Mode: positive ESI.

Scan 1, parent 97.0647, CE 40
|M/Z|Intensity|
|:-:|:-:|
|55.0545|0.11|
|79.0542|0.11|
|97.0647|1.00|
Ion formula C6H9O+; adduct and structure open. Another ion of the same compound would help confirm this. RT 20.2 min.
Peaks: m/z 97.0647 C6H9O+ (precursor) | m/z 79.0542 C6H7+ loss of H2O | m/z 55.0545 C4H7+ loss of C2H2O

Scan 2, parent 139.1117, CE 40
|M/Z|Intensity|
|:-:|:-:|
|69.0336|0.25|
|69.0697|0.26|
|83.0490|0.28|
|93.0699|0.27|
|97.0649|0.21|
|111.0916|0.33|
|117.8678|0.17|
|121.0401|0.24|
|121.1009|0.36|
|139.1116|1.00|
Ion formula C9H15O+; adduct and structure open. Class: Organooxygen compounds. RT 20.1 min.
Ranked candidates for C9H14O [M+H]+: Isophorone, CC1=CC(=O)CC(C)(C)C1, p=37% | 3,4,5-trimethylcyclohex-2-en-1-one, CC1=CC(=O)CC(C)C1C, p=8% | 3,6-dimethylcyclohept-2-en-1-one, CC1=CC(=O)CC(C)CC1, p=4% | 5-ethyl-3-methylcyclohex-2-en-1-one, CCC1CC(=O)C=C(C)C1, p=4% | other, p=47%
Peaks: m/z 139.1116 C9H15O+ (precursor) | m/z 121.1009 C9H13+ loss of H2O | m/z 97.0649 C6H9O+ loss of C3H6 | m/z 93.0699 C7H9+ loss of C2H6O | m/z 83.0490 C5H7O+ loss of C4H8 | m/z 69.0697 C5H9+ loss of C4H6O | m/z 69.0336 C4H5O+ loss of C5H10

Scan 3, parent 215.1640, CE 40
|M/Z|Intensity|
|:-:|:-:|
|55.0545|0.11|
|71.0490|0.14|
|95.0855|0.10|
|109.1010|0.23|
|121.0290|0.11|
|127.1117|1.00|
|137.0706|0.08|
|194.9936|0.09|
Ion formula C12H23O3+; adduct and structure open. RT 20.2 min.
Peaks: m/z 127.1117 C8H15O+ loss of C4H8O2 | m/z 109.1010 C8H13+ | m/z 95.0855 C7H11+ | m/z 71.0490 C4H7O+ | m/z 55.0545 C4H7+

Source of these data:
Instrument: Thermo Q Exactive HF-X Orbitrap
Run type: pooled QC
Method: data-dependent MS/MS, positive mode
Sample metadata: chromatography: HILIC; SeQuant ZIC- pHILIC (150 x 2.1mm,5um); material: Brain
Data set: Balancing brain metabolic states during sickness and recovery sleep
